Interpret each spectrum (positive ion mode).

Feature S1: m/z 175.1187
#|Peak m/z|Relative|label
1|70.0654|100|C4H8N+
2|175.1189|68|C6H15N4O2+ precursor
3|116.0705|65|C5H10NO2+
4|60.0561|53|
5|130.0975|22|C5H12N3O+
6|158.0924|19|C6H12N3O2+
7|132.9582|18|
8|128.0704|14|
9|112.0757|12|
10|128.1070|8|
What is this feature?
Formula C6H14N4O2, ion [M+H]+. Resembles Arginine (N=C(N)NCCCC(N)C(=O)O) but not peak for peak; possibly an isomer. Elutes at 0.3 min.

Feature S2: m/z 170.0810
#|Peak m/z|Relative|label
1|170.0809|100|C8H12NO3+ precursor
2|126.0549|32|C6H8NO2+
3|152.0706|12|C8H10NO2+
4|109.0759|5|
5|100.0757|5|C5H10NO+
6|96.0683|4|
7|128.9857|3|
8|146.9959|3|
9|125.0708|3|
10|110.0597|3|C6H8NO+
Best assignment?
The ion is C8H12NO3+. (p = 0.99). Elutes at 0.3 min.

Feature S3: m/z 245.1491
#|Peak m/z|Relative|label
1|245.1491|100|C11H21N2O4+ precursor
2|70.0654|16|C4H8N+
3|100.0756|9|C5H10NO+
4|60.0812|6|C3H10N+
5|84.0809|6|C5H10N+
6|116.0702|5|C5H10NO2+
7|140.0704|5|C7H10NO2+
8|158.0807|4|C7H12NO3+
9|185.0291|4|
10|226.1431|3|
Which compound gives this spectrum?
The ion is C11H21N2O4+. (p = 0.99). Elutes at 0.4 min.

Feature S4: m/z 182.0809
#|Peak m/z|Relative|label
1|136.0756|100|C8H10NO+
2|182.0807|79|C9H12NO3+ precursor
3|96.0443|54|
4|87.0441|48|
5|123.0439|46|C7H7O2+
6|165.0546|35|C9H9O3+
7|119.0490|25|C8H7O+
8|147.0439|21|C9H7O2+
9|95.0492|11|C6H7O+
10|91.0541|8|C7H7+
Annotation?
Tentative: Tyrosine (C9H11NO3, [M+H]+), NC(Cc1ccc(O)cc1)C(=O)O, or a close isomer. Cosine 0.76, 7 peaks. Elutes at 0.4 min.

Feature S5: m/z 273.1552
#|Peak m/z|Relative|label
1|273.1557|100|C11H21N4O4+ precursor
2|99.0440|36|C5H7O2+
3|175.1189|35|C6H15N4O2+
4|158.0925|31|C6H12N3O2+
5|70.0654|27|C4H8N+
6|116.0704|21|C5H10NO2+
7|112.0868|13|C5H10N3+
8|238.1185|10|
9|256.1296|10|C11H18N3O4+
10|214.1072|9|C10H16NO4+
What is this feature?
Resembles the [M+H]+ spectrum of a known compound (CCC=CC(=O)NC(CCCNC(=N)N)C(=O)O, m/z 257.1608); the precursor differs by +O. Ion C11H21N4O4+, neutral C11H20N4O4. Likely change: an extra oxygen (hydroxylated or oxidized form). Treat the relationship as a lead only. Elutes at 0.4 min.

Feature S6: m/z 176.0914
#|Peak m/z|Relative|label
1|84.0444|100|C4H6NO+
2|130.0862|53|C6H12NO2+
3|70.0654|44|C4H8N+
4|130.0498|39|C5H8NO3+
5|116.0705|28|C5H10NO2+
6|60.0560|19|
7|130.1225|16|
8|158.1286|14|
9|176.0919|14|C7H14NO4+ precursor
10|130.0973|11|
Identity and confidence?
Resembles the [M+H]+ spectrum of Glutamic acid gamma methyl ester (COC(=O)CCC(N)C(=O)O, m/z 162.0761); the precursor differs by +CH2. Formula C7H13NO4, [M+H]+. The link is tentative. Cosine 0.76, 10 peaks. Elutes at 0.4 min.

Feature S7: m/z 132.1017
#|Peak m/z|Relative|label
1|132.1017|100|C6H14NO2+ precursor
2|86.0964|85|C5H12N+
3|72.9373|26|
4|90.9476|14|
5|113.9635|14|
6|59.0733|13|
7|58.0655|12|C3H8N+
8|90.9030|6|
9|85.0841|6|
10|85.0477|5|
Which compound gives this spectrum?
Likely formula C6H13NO2 ([M+H]+, ion C6H14NO2+). (p = 0.95). Elutes at 0.4 min.
Candidates for C6H13NO2 [M+H]+, with the chance of each: Leucine, CC(C)CC(N)C(=O)O 32%; Isoleucine, CCC(C)C(N)C(=O)O 14%; other 54%

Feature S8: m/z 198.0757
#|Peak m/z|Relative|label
1|198.0757|100|C9H12NO4+ precursor
2|126.0548|19|C6H8NO2+
3|112.0392|11|C5H6NO2+
4|87.0440|10|C4H7O2+
5|152.0702|4|C8H10NO2+
6|137.0594|3|C8H9O2+
7|152.0817|2|
8|70.0653|2|C4H8N+
9|109.0646|1|C7H9O+
10|181.0490|1|C9H9O4+
What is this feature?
Likely formula C9H11NO4 ([M+H]+, ion C9H12NO4+). (p = 0.84). Elutes at 0.4 min.
Candidates for C9H11NO4 [M+H]+, with the chance of each: 4-(3-hydroxy-2-oxo-1-pyridinyl)butanoic acid, O=C(O)CCCn1cccc(O)c1=O 5%; Endostemonine B, CC(CC(=O)O)OC(=O)c1ccc[nH]1 5%; other 90%

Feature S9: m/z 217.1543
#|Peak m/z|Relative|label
1|129.1020|100|C6H13N2O+
2|84.0808|94|C5H10N+
3|130.0860|57|C6H12NO2+
4|217.1548|33|C10H21N2O3+ precursor
5|147.1125|32|C6H15N2O2+
6|198.1240|29|
7|70.0653|20|C4H8N+
8|158.0811|15|
9|154.1224|14|C9H16NO+
10|71.0494|12|C4H7O+
What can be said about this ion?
C10H20N2O3, seen as [M+H]+. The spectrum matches Lys-C4:0, CCCC(=O)NC(CCCCN)C(=O)O (MSI level 2). Alternative with the same formula: C4:0 N-Acyl Lysine (CCCC(=O)NCCCCC(N)C(=O)O). Elutes at 0.4 min.

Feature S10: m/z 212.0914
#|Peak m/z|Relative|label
1|126.0548|100|C6H8NO2+
2|87.0440|65|C4H7O2+
3|212.0905|53|C10H14NO4+ precursor
4|194.0804|6|C10H12NO3+
5|166.0969|4|
6|70.0653|3|
7|127.0584|2|
8|88.0474|2|
9|166.0847|1|
10|167.0695|1|
What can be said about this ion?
Likely formula C10H13NO4 ([M+H]+, ion C10H14NO4+). (p = 0.91). Elutes at 0.4 min.
Candidates for C10H13NO4 [M+H]+, with the chance of each: 4-(3-hydroxy-2-methyl-4-oxo-1-pyridinyl)butanoic acid, Cc1c(O)c(=O)ccn1CCCC(=O)O 12%; 4-[5-hydroxy-2-(hydroxymethyl)pyridin-1-ium-1-yl]butanoate, O=C([O-])CCC[n+]1cc(O)ccc1CO 4%; other 84%

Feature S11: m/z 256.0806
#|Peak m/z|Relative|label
1|126.0548|100|C6H8NO2+
2|256.0812|41|C11H14NO6+ precursor
3|85.0285|24|C4H5O2+
4|84.0808|14|C5H10N+
5|85.0647|7|C5H9O+
6|238.1070|7|
7|70.0653|6|C4H8N+
8|108.0443|5|C6H6NO+
9|164.0693|5|
10|116.0704|5|C5H10NO2+
Which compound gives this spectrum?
The ion is C11H14NO6+. (p = 0.99). Elutes at 0.4 min.
Candidates for C11H13NO6 [M+H]+, with the chance of each: Diroximel, COC(=O)C=CC(=O)OCCN1C(=O)CCC1=O 35%; 2-(3-hydroxy-2-methyl-4-oxo-1-pyridinyl)pentanedioic acid, Cc1c(O)c(=O)ccn1C(CCC(=O)O)C(=O)O 20%; other 45%

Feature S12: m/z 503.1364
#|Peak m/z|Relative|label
1|341.0840|100|C13H18NaO9+
2|503.1339|97|C19H28NaO14+ precursor
3|177.0155|35|C7H6NaO4+
4|178.0231|15|C7H7NaO4+•
5|340.0774|12|C13H17NaO9+•
6|185.0418|10|C6H10NaO5+
7|179.0302|7|
8|309.0554|6|
9|342.0854|6|
10|357.8382|1|
Which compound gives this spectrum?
Likely formula C19H28O14 ([M+Na]+, ion C19H28NaO14+). Class: Organooxygen compounds. (p = 0.99). Elutes at 0.4 min.
Candidates for C19H28O14 [M+Na]+, with the chance of each: COc1cc(O)cc(OC2OC(CO)C(O)C(O)C2O)c1OC1OC(CO)C(O)C(O)C1O (in silico) 11%; COc1c(OC2OC(CO)C(O)C(O)C2O)ccc(OC2OC(CO)C(O)C(O)C2O)c1O (in silico) 4%; COc1cc(OC2OC(CO)C(O)C(O)C2O)cc(O)c1OC1OC(CO)C(O)C(O)C1O (in silico) 4%; other 81%

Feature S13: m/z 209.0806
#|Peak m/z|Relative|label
1|177.0545|100|C10H9O3+
2|149.0597|36|C9H9O2+
3|209.0794|34|C11H13O4+ precursor
4|121.0645|21|C8H9O+
5|131.0490|19|C9H7O+
6|159.0439|17|C10H7O2+
7|191.0705|9|C11H11O3+
8|103.0541|8|C8H7+
9|107.0490|8|C7H7O+
10|87.0443|6|C4H7O2+
Identity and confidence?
The ion is C11H13O4+. (p = 1.00). Elutes at 0.4 min.

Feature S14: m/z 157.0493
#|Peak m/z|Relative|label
1|125.0232|100|C6H5O3+
2|97.0283|24|C5H5O2+
3|110.0712|14|
4|157.0495|14|C7H9O4+ precursor
5|97.0648|11|
6|111.0441|9|C6H7O2+
7|111.0806|8|
8|125.0027|7|
9|56.9652|6|
10|84.0808|6|
Identity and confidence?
Likely formula C7H8O4 ([M+H]+, ion C7H9O4+). (p = 0.95). Elutes at 0.4 min.

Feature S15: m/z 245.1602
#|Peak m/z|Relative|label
1|245.1613|100|C10H21N4O3+ precursor
2|158.0923|42|C6H12N3O2+ (piece *C(CCCN=C(N)N)C(=O)O)
3|186.1122|33|C9H16NO3+ (piece *CCCC(NC(=O)CCC)C(=O)O)
4|175.1187|29|C6H15N4O2+ (piece *NC(CCCN=C(N)N)C(=O)O)
5|228.1345|25|C10H18N3O3+
6|70.0653|25|C4H8N+
7|116.0704|21|C5H10NO2+
8|115.0864|18|C5H11N2O+
9|185.1282|15|C9H17N2O2+
10|112.0867|12|C5H10N3+
Which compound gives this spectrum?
Neutral formula C10H20N4O3 ([M+H]+); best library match C4:0 N-Acyl Arginine, SMILES CCCC(=O)NC(CCCN=C(N)N)C(=O)O. Elutes at 0.4 min.

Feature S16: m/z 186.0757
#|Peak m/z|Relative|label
1|140.0705|100|C7H10NO2+
2|186.0751|66|C8H12NO4+ precursor
3|126.0549|50|C6H8NO2+
4|112.0756|28|C6H10NO+
5|98.0599|21|C5H8NO+
6|144.9585|15|
7|56.9652|9|
8|140.1070|8|
9|158.0811|8|C7H12NO3+
10|90.9477|8|
Identity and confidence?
The ion is C8H12NO4+. (p = 1.00). Elutes at 0.4 min.

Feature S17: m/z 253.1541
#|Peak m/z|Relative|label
1|253.1539|100|C13H21N2O3+ precursor
2|123.0913|36|C7H11N2+
3|85.0647|33|C5H9O+
4|236.0901|12|
5|207.1487|11|C12H19N2O+
6|87.0440|6|C4H7O2+
7|70.0654|5|C4H8N+
8|67.0545|4|C5H7+
9|120.0808|4|C8H10N+
10|181.9760|3|
What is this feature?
The ion is C13H21N2O3+. (p = 0.99). Elutes at 0.5 min.

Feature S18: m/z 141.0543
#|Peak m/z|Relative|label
1|109.0283|100|C6H5O2+
2|74.0966|25|
3|81.0336|12|C5H5O+
4|113.9635|11|
5|95.0491|9|C6H7O+
6|72.9374|9|
7|141.0542|7|C7H9O3+ precursor
8|90.9476|6|
9|98.0600|6|
10|112.0757|5|
What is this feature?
Likely formula C7H8O3 ([M+H]+, ion C7H9O3+). (p = 0.96). Elutes at 0.5 min.
Candidates for C7H8O3 [M+H]+, with the chance of each: 2-Methoxyhydroquinone, COc1cc(O)ccc1O 27%; 3-Methoxycatechol, COc1cccc(O)c1O 5%; 4-methoxybenzene-1,3-diol, COc1ccc(O)cc1O 5%; 2-methoxyresorcinol, COc1c(O)cccc1O 4%; methyl (2E,4E)-6-oxohexa-2,4-dienoate, COC(=O)C=CC=CC=O 4%; other 55%

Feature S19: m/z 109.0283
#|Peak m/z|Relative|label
1|81.0336|100|C5H5O+
2|109.0283|49|C6H5O2+ precursor
3|81.0699|13|
4|53.0391|10|C4H5+
5|79.0543|10|
6|67.0545|6|
7|87.0038|3|
8|72.9373|3|
9|82.0370|3|
10|91.0541|2|
Identity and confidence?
The ion is C6H5O2+. (p = 1.00). Elutes at 0.5 min.
Candidates, with the chance of each: 1,4-benzoquinone, O=C1C=CC(=O)C=C1 as [M+H]+ 27%; 5-Hydroxymethyl-2-furancarboxaldehyde, O=Cc1ccc(CO)o1 as [M+H-H2O]+ 10%; 1,2-Benzoquinone, O=C1C=CC=CC1=O as [M+H]+ 6%; other 57%

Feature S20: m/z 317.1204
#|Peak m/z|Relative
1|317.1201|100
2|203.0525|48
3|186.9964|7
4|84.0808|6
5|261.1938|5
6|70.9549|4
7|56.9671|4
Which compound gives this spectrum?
Unassigned. Elutes at 0.5 min.

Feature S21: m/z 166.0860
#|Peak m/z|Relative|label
1|120.0807|100|C8H10N+
2|166.0855|8|C9H12NO2+ precursor
3|121.0841|5|
4|110.0346|4|
5|142.9667|4|
6|121.0647|3|
7|107.0491|3|
8|103.0541|3|
9|131.0488|3|
10|122.0964|2|
Which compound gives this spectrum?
The ion is C9H12NO2+. (p = 1.00). Elutes at 0.5 min.

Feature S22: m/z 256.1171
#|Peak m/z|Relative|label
1|256.1169|100|C12H18NO5+ precursor
2|210.1122|54|C11H16NO3+
3|126.0549|21|C6H8NO2+
4|192.1014|15|C11H14NO2+
5|85.0644|7|C5H9O+
6|196.0963|4|C10H14NO3+
7|70.0654|3|C4H8N+
8|140.0686|3|
9|211.1158|2|
10|169.0488|2|
What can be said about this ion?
Likely formula C12H17NO5 ([M+H]+, ion C12H18NO5+). (p = 0.88). Elutes at 0.5 min.

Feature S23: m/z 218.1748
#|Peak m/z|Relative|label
1|218.1750|100|C11H24NO3+ precursor
2|200.1642|62|C11H22NO2+
3|156.1384|36|C9H18NO+
4|182.1535|15|C11H20NO+
5|129.1022|10|
6|84.0807|7|C5H10N+
7|154.1222|2|
8|74.0600|2|
9|158.1171|2|
10|140.1067|2|
Which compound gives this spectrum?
Likely formula C11H23NO3 ([M+H]+, ion C11H24NO3+). (p = 0.96). Elutes at 0.5 min.

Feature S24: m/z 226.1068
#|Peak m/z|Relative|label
1|226.1067|100|C11H16NO4+ precursor
2|126.0548|84|C6H8NO2+
3|101.0596|36|C5H9O2+
4|167.0699|20|C9H11O3+
5|55.0546|14|C4H7+
6|208.1333|6|
7|70.0655|4|C4H8N+
8|83.0491|4|C5H7O+
9|208.0958|4|C11H14NO3+
10|109.0650|4|C7H9O+
Annotation?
Likely formula C11H15NO4 ([M+H]+, ion C11H16NO4+). (p = 0.83). Elutes at 0.6 min.
Candidates for C11H15NO4 [M+H]+, with the chance of each: 5-(3-hydroxy-2-methyl-4-oxo-1-pyridinyl)pentanoic acid, Cc1c(O)c(=O)ccn1CCCCC(=O)O 11%; other 89%

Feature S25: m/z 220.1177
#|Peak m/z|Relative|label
1|90.0549|100|C3H8NO2+
2|202.1073|34|C9H16NO4+
3|184.0968|27|C9H14NO3+
4|220.1162|26|C9H18NO5+ precursor
5|116.0343|22|C4H6NO3+ (piece *C(=O)NCCC(=O)O)
6|72.0445|13|C3H6NO+
7|124.0755|7|C7H10NO+
8|85.0649|6|C5H9O+
9|103.0751|6|C5H11O2+ (piece *C(O)C(C)(C)CO)
10|98.0237|5|C4H4NO2+
What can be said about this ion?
C9H17NO5, seen as [M+H]+. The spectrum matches pantothenic acid, CC(C)(CO)C(O)C(=O)NCCC(=O)O (MSI level 2). Elutes at 0.6 min.

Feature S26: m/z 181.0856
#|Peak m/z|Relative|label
1|181.0855|100|C10H13O3+ precursor
2|135.0803|62|C9H11O+
3|137.0599|53|C8H9O2+
4|121.0645|52|C8H9O+
5|134.0962|43|
6|163.0754|32|C10H11O2+
7|139.0753|31|C8H11O2+
8|125.0600|26|C7H9O2+
9|97.0648|24|C6H9O+
10|93.0698|16|C7H9+
Which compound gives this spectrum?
The ion is C10H13O3+. (p = 1.00). Elutes at 0.6 min.

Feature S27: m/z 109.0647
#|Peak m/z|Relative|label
1|109.0647|100|C7H9O+ precursor
2|81.0700|60|C6H9+
3|79.0543|42|C6H7+
4|81.0336|41|C5H5O+
5|67.0546|25|C5H7+
6|53.0390|24|C4H5+
7|87.0040|15|
8|72.9374|15|
9|91.0542|9|C7H7+
10|94.0412|8|C6H6O+•
Annotation?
The ion is C7H9O+. (p = 1.00). Elutes at 0.6 min.

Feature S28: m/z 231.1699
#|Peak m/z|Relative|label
1|84.0808|100|C5H10N+
2|129.1020|92|C6H13N2O+
3|130.0861|37|C6H12NO2+
4|231.1702|30|C11H23N2O3+ precursor
5|147.1125|26|C6H15N2O2+
6|84.9599|12|
7|85.0647|9|C5H9O+
8|57.0703|8|C4H9+
9|192.9120|8|
10|186.1138|8|
Annotation?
Likely formula C11H22N2O3 ([M+H]+, ion C11H23N2O3+). Class: Carboxylic acids and derivatives. (p = 0.96). Elutes at 0.6 min.
Candidates for C11H22N2O3 [M+H]+, with the chance of each: 6-amino-2-(3-methylbutanoylamino)hexanoic acid, CC(C)CC(=O)NC(CCCCN)C(=O)O 12%; Lys-C5:0, CCCCC(=O)NC(CCCCN)C(=O)O (in silico) 12%; 2-amino-6-(pentanoylamino)hexanoic acid, CCCCC(=O)NCCCCC(N)C(=O)O (in silico) 3%; other 73%

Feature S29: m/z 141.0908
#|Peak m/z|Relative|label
1|97.0648|100|C6H9O+
2|95.0491|68|C6H7O+
3|99.0439|44|C5H7O2+
4|113.9637|33|
5|74.0966|30|
6|72.9374|29|
7|71.0494|23|C4H7O+
8|113.0596|20|C6H9O2+
9|90.9477|16|
10|67.0546|16|C5H7+
Which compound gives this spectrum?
The ion is C8H13O2+. (p = 0.99). Elutes at 0.7 min.
Candidates for C8H12O2 [M+H]+, with the chance of each: ethyl sorbate, CC=CC=CC(=O)OCC 25%; 3-ethenyl-2-methyl-2,6-dihydropyran-3-ol, C=CC1(O)C=CCOC1C 6%; 6-ethyl-2-methyl-3,4-dihydro-2H-pyran-4-one, CCC1=CC(=O)CC(C)O1 5%; Cc1cocc1CC(C)O (in silico) 3%; other 61%

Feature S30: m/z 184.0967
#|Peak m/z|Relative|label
1|98.0600|100|C5H8NO+
2|166.0862|73|C9H12NO2+
3|87.0440|37|C4H7O2+
4|138.0912|35|C8H12NO+
5|184.0969|20|C9H14NO3+ precursor
6|95.0493|20|C6H7O+
7|99.0443|6|C5H7O2+
8|167.0340|6|
9|125.0594|5|C7H9O2+
10|123.0807|5|C8H11O+
Annotation?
The ion is C9H14NO3+. (p = 0.99). Elutes at 0.7 min.
Candidates for C9H13NO3 [M+H]+, with the chance of each: 4-(pent-4-ynoylamino)butanoic acid, C#CCCC(=O)NCCCC(=O)O 11%; other 89%

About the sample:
Organism: Homo sapiens
Instrument: Q Exactive
Preparation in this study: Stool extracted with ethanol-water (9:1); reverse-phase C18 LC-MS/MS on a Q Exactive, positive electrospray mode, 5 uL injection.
Extract: ethanol-water (9:1)
Time: visit 2
Method: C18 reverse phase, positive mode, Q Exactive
Material: stool
Treatment: sleep restriction/sleep loss
Title: ONR Primary - Stool
